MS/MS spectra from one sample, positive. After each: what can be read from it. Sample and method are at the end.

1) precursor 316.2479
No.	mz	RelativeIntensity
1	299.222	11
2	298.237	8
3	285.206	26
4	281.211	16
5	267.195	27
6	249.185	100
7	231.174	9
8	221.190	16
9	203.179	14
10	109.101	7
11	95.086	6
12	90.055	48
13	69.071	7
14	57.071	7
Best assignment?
Ion formula C17H34NO4+; adduct and structure open. Estimated probability 1.00. Observed at 9.7 min.
Assigned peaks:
57.071 C4H9+
69.071 C5H9+
95.086 C7H11+
109.101 C8H13+
203.179 C15H23+
221.190 C15H25O+ (loss of C2H9NO3)
231.174 C16H23O+ (loss of CH11NO3)
249.185 C16H25O2+ (loss of CH9NO2)
281.211 C17H29O3+ (loss of H2O + NH3)
285.206 C16H29O4+ (loss of CH5N)
298.237 C17H32NO3+ (loss of H2O)
299.222 C17H31O4+ (loss of NH3)

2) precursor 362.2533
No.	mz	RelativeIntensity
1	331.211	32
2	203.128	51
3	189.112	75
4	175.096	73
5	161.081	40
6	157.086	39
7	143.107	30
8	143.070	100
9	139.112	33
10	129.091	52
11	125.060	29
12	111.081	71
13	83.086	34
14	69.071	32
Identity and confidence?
Likely formula C18H32O6 ([M+NH4]+, ion C18H36NO6+). Estimated probability 0.78. Observed at 9.7 min.
Assigned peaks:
69.071 C5H9+
83.086 C6H11+
111.081 C7H11O+
125.060 C7H9O2+
129.091 C7H13O2+
139.112 C9H15O+
143.070 C7H11O3+
143.107 C8H15O2+
157.086 C8H13O3+
161.081 C7H13O4+
175.096 C8H15O4+
189.112 C9H17O4+
203.128 C10H19O4+

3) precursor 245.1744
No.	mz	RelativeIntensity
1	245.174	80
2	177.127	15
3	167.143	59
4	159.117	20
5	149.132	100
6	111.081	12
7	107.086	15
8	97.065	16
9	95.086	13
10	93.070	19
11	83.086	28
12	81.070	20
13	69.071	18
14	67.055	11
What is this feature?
Level 3: related to the [M+H]+ ion of Dodecanedioic acid, O=C(O)CCCCCCCCCCC(=O)O, with +CH2 (+14.0157 Da). That gives C13H24O4 ([M+H]+). Suggests one more CH2 (methylated form or homolog). Observed at 9.7 min.
Assigned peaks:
67.055 C5H7+
69.071 C5H9+
81.070 C6H9+
83.086 C6H11+
93.070 C7H9+
95.086 C7H11+
97.065 C6H9O+
107.086 C8H11+
111.081 C7H11O+
149.132 C11H17+ (loss of C2H8O4)
159.117 C12H15+ (loss of CH10O4)
167.143 C11H19O+ (loss of C2H6O3)
177.127 C12H17O+ (loss of CH8O3)
245.174 C13H25O4+ (precursor)

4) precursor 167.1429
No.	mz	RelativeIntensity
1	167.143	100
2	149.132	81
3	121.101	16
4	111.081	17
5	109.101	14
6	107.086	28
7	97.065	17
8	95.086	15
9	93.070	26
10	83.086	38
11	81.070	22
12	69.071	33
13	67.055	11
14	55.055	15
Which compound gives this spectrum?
Ion formula C11H19O+; adduct and structure open. Estimated probability 1.00. Observed at 9.7 min.
Assigned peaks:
55.055 C4H7+
67.055 C5H7+
69.071 C5H9+ (loss of C6H10O)
81.070 C6H9+ (loss of C5H10O)
83.086 C6H11+ (loss of C5H8O)
93.070 C7H9+ (loss of C4H10O)
95.086 C7H11+ (loss of C4H8O)
97.065 C6H9O+ (loss of C5H10)
107.086 C8H11+ (loss of C3H8O)
109.101 C8H13+ (loss of C3H6O)
111.081 C7H11O+ (loss of C4H8)
121.101 C9H13+ (loss of C2H6O)
149.132 C11H17+ (loss of H2O)
167.143 C11H19O+ (precursor)

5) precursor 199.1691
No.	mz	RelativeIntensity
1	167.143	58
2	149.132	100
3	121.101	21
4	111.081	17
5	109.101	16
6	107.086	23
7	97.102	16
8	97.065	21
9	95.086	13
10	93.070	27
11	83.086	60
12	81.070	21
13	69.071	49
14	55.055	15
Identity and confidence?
Ion formula C12H23O2+; adduct and structure open. Estimated probability 1.00. Observed at 9.7 min.
Assigned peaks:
55.055 C4H7+
69.071 C5H9+
81.070 C6H9+
83.086 C6H11+
93.070 C7H9+
95.086 C7H11+
97.065 C6H9O+
97.102 C7H13+
107.086 C8H11+ (loss of C4H12O2)
109.101 C8H13+ (loss of C4H10O2)
111.081 C7H11O+ (loss of C5H12O)
121.101 C9H13+ (loss of C3H10O2)
149.132 C11H17+ (loss of CH6O2)
167.143 C11H19O+ (loss of CH4O)

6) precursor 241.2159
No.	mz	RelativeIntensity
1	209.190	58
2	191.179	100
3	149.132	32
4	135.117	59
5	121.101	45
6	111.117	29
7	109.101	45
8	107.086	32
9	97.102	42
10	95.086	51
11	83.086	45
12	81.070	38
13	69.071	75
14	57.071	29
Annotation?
Ion formula C15H29O2+; adduct and structure open. Class: Fatty Acyls. Estimated probability 1.00. Observed at 9.8 min.
Assigned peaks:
57.071 C4H9+
69.071 C5H9+
81.070 C6H9+
83.086 C6H11+
95.086 C7H11+
97.102 C7H13+
107.086 C8H11+
109.101 C8H13+
111.117 C8H15+
121.101 C9H13+
191.179 C14H23+ (loss of CH6O2)
209.190 C14H25O+ (loss of CH4O)

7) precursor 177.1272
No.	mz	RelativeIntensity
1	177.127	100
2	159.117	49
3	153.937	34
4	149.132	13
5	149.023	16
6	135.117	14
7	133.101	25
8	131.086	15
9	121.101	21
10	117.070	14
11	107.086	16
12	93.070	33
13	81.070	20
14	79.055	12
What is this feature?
Ion formula C12H17O+; adduct and structure open. Estimated probability 1.00. Co-elutes with scan 3, which gives this ion as a fragment: possibly formed in the source. Observed at 9.8 min.
Assigned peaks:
79.055 C6H7+ (loss of C6H10O)
81.070 C6H9+ (loss of C6H8O)
93.070 C7H9+ (loss of C5H8O)
107.086 C8H11+ (loss of C4H6O)
117.070 C9H9+ (loss of C3H8O)
121.101 C9H13+ (loss of C3H4O)
131.086 C10H11+ (loss of C2H6O)
133.101 C10H13+ (loss of C2H4O)
135.117 C10H15+ (loss of C2H2O)
149.132 C11H17+ (loss of CO)
159.117 C12H15+ (loss of H2O)
177.127 C12H17O+ (precursor)

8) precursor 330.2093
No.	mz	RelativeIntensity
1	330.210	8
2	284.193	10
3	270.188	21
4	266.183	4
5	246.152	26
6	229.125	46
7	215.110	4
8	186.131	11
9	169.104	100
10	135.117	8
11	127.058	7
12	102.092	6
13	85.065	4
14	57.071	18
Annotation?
Likely formula C17H31NO3S ([M+H]+, ion C17H32NO3S+). Class: Carboxylic acids and derivatives. Estimated probability 0.91. Observed at 9.8 min.
Assigned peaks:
57.071 C4H9+
85.065 C5H9O+
102.092 C5H12NO+
127.058 C7H11S+
135.117 C10H15+
169.104 C10H17S+
186.131 C10H20NS+
215.110 C11H19O2S+
229.125 C12H21O2S+
246.152 C12H24NO2S+ (loss of C5H8O)
270.188 C15H28NOS+ (loss of C2H4O2)
330.210 C17H32NO3S+ (precursor)

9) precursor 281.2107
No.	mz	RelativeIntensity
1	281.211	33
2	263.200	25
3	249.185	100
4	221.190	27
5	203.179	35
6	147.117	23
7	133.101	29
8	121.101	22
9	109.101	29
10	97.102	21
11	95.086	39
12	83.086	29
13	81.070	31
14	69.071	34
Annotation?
Ion formula C17H29O3+; adduct and structure open. Estimated probability 1.00. Observed at 9.8 min.
Assigned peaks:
69.071 C5H9+
81.070 C6H9+
83.086 C6H11+
95.086 C7H11+
97.102 C7H13+
109.101 C8H13+
121.101 C9H13+
133.101 C10H13+
147.117 C11H15+
203.179 C15H23+ (loss of C2H6O3)
221.190 C15H25O+ (loss of C2H4O2)
249.185 C16H25O2+ (loss of CH4O)
263.200 C17H27O2+ (loss of H2O)
281.211 C17H29O3+ (precursor)

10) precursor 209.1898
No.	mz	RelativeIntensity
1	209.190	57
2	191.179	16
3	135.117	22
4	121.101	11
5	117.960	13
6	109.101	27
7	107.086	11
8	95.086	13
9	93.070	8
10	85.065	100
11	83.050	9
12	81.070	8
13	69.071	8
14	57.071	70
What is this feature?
Ion formula C14H25O+; adduct and structure open. Estimated probability 1.00. Observed at 9.9 min.
Assigned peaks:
57.071 C4H9+
69.071 C5H9+
81.070 C6H9+
83.050 C5H7O+
85.065 C5H9O+
93.070 C7H9+
95.086 C7H11+
107.086 C8H11+
109.101 C8H13+
121.101 C9H13+ (loss of C5H12O)
135.117 C10H15+ (loss of C4H10O)
191.179 C14H23+ (loss of H2O)
209.190 C14H25O+ (precursor)

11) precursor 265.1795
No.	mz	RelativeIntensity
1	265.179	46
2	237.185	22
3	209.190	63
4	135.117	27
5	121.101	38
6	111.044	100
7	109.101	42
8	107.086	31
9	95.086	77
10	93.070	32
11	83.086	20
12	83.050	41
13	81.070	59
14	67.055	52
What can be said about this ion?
Ion formula C16H25O3+; adduct and structure open. Estimated probability 0.99. Observed at 9.9 min.
Assigned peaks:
67.055 C5H7+
81.070 C6H9+
83.050 C5H7O+
83.086 C6H11+
93.070 C7H9+
95.086 C7H11+
107.086 C8H11+
109.101 C8H13+
111.044 C6H7O2+
121.101 C9H13+
135.117 C10H15+
209.190 C14H25O+ (loss of C2O2)
237.185 C15H25O2+ (loss of CO)
265.179 C16H25O3+ (precursor)

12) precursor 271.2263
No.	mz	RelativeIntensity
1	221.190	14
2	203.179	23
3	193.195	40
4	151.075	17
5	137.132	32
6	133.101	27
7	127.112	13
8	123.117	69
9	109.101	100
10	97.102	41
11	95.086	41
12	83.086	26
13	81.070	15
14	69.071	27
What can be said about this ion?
Likely formula C16H30O3 ([M+H]+, ion C16H31O3+). Estimated probability 0.90. Observed at 9.9 min.
Assigned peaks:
69.071 C5H9+
81.070 C6H9+
83.086 C6H11+
95.086 C7H11+
97.102 C7H13+
109.101 C8H13+
123.117 C9H15+
127.112 C8H15O+
133.101 C10H13+
137.132 C10H17+
193.195 C14H25+ (loss of C2H6O3)
203.179 C15H23+ (loss of CH8O3)
221.190 C15H25O+ (loss of CH6O2)

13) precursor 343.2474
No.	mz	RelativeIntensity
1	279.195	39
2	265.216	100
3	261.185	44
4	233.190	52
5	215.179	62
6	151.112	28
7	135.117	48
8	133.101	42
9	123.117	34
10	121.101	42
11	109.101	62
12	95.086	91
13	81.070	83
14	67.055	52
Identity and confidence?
Likely formula C19H34O5 ([M+H]+, ion C19H35O5+). Class: Fatty Acyls. Estimated probability 0.94. Observed at 9.9 min.
Assigned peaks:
67.055 C5H7+
81.070 C6H9+
95.086 C7H11+
109.101 C8H13+
121.101 C9H13+
123.117 C9H15+
133.101 C10H13+
135.117 C10H15+
151.112 C10H15O+
215.179 C16H23+
233.190 C16H25O+
261.185 C17H25O2+ (loss of C2H10O3)
265.216 C17H29O2+ (loss of C2H6O3)
279.195 C17H27O3+ (loss of C2H8O2)

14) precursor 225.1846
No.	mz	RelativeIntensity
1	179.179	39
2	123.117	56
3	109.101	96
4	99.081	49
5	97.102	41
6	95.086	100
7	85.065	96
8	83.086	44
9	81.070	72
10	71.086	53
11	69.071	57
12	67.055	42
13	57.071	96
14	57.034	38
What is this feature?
Ion formula C14H25O2+; adduct and structure open. Estimated probability 1.00. Observed at 9.9 min.
Assigned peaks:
57.034 C3H5O+
57.071 C4H9+
67.055 C5H7+
69.071 C5H9+
71.086 C5H11+
81.070 C6H9+
83.086 C6H11+
85.065 C5H9O+
95.086 C7H11+
97.102 C7H13+
99.081 C6H11O+
109.101 C8H13+
123.117 C9H15+
179.179 C13H23+ (loss of CH2O2)

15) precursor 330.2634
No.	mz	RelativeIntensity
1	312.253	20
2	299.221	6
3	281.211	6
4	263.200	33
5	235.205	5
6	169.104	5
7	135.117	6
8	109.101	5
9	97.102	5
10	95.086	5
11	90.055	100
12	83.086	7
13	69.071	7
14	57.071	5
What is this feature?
Ion formula C18H36NO4+; adduct and structure open. Estimated probability 1.00. Observed at 10.0 min.
Assigned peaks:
57.071 C4H9+
69.071 C5H9+
83.086 C6H11+
90.055 C3H8NO2+
95.086 C7H11+
97.102 C7H13+
109.101 C8H13+
135.117 C10H15+
263.200 C17H27O2+ (loss of CH9NO2)

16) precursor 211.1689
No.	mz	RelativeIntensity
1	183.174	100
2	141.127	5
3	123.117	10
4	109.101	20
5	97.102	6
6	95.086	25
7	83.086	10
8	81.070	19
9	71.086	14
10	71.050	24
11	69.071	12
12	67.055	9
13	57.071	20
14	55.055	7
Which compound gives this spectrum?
Ion formula C13H23O2+; adduct and structure open. Estimated probability 1.00. Observed at 10.0 min.
Assigned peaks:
55.055 C4H7+
57.071 C4H9+
67.055 C5H7+
69.071 C5H9+
71.050 C4H7O+
71.086 C5H11+
81.070 C6H9+
83.086 C6H11+
95.086 C7H11+
97.102 C7H13+
109.101 C8H13+
123.117 C9H15+ (loss of C4H8O2)
141.127 C9H17O+ (loss of C4H6O)
183.174 C12H23O+ (loss of CO)

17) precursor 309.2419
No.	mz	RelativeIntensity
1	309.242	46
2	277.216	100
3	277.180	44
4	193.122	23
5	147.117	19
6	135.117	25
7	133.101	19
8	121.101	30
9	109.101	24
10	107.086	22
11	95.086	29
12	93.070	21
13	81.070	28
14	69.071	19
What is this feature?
Ion formula C19H33O3+; adduct and structure open. Estimated probability 1.00. Observed at 10.0 min.
Assigned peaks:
69.071 C5H9+
81.070 C6H9+
93.070 C7H9+
95.086 C7H11+
107.086 C8H11+
109.101 C8H13+
121.101 C9H13+
133.101 C10H13+
135.117 C10H15+
147.117 C11H15+
193.122 C12H17O2+
277.216 C18H29O2+ (loss of CH4O)
309.242 C19H33O3+ (precursor)

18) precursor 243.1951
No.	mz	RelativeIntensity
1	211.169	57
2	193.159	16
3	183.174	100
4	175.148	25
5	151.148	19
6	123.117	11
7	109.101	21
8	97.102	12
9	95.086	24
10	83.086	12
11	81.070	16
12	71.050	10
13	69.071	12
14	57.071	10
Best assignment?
Likely formula C14H26O3 ([M+H]+, ion C14H27O3+). Estimated probability 0.95. Observed at 10.0 min.
Assigned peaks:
57.071 C4H9+
69.071 C5H9+
71.050 C4H7O+
81.070 C6H9+
83.086 C6H11+
95.086 C7H11+
97.102 C7H13+
109.101 C8H13+
123.117 C9H15+
151.148 C11H19+ (loss of C3H8O3)
175.148 C13H19+ (loss of CH8O3)
183.174 C12H23O+ (loss of C2H4O2)
193.159 C13H21O+ (loss of CH6O2)
211.169 C13H23O2+ (loss of CH4O)

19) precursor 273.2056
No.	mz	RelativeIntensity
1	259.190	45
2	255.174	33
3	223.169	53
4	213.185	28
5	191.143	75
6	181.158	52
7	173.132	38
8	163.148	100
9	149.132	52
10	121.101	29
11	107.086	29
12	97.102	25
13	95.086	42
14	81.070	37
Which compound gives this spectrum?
Likely formula C15H28O4 ([M+H]+, ion C15H29O4+). Class: Fatty Acyls. Estimated probability 0.99. Observed at 10.0 min.
Assigned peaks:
81.070 C6H9+
95.086 C7H11+
97.102 C7H13+
107.086 C8H11+
121.101 C9H13+
149.132 C11H17+
163.148 C12H19+
173.132 C13H17+
181.158 C12H21O+ (loss of C3H8O3)
191.143 C13H19O+ (loss of C2H10O3)
213.185 C13H25O2+ (loss of C2H4O2)
223.169 C14H23O2+ (loss of CH6O2)
259.190 C14H27O4+ (loss of CH2)

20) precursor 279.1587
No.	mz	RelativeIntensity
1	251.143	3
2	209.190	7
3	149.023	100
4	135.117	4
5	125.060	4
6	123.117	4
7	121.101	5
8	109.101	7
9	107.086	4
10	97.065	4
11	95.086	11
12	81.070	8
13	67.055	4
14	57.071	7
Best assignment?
Level 3: C16H22O4 | [M+H]+ | Dibutyl phthalate or isomer | CCCCOC(=O)c1ccccc1C(=O)OCCCC. Class: Benzene and substituted derivatives. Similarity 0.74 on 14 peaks. Observed at 10.0 min.
Assigned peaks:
67.055 C5H7+
81.070 C6H9+
95.086 C7H11+
109.101 C8H13+
121.101 C9H13+
123.117 C9H15+
135.117 C10H15+
149.023 C8H5O3+

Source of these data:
Source given for the study: environmental samples
Acquired on: QExactive+
Treatment: DOM plus low algal extract (5 ug)
Material: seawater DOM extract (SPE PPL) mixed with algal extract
Study: DOM LCMS Interlab Ring Trial - Lab 9
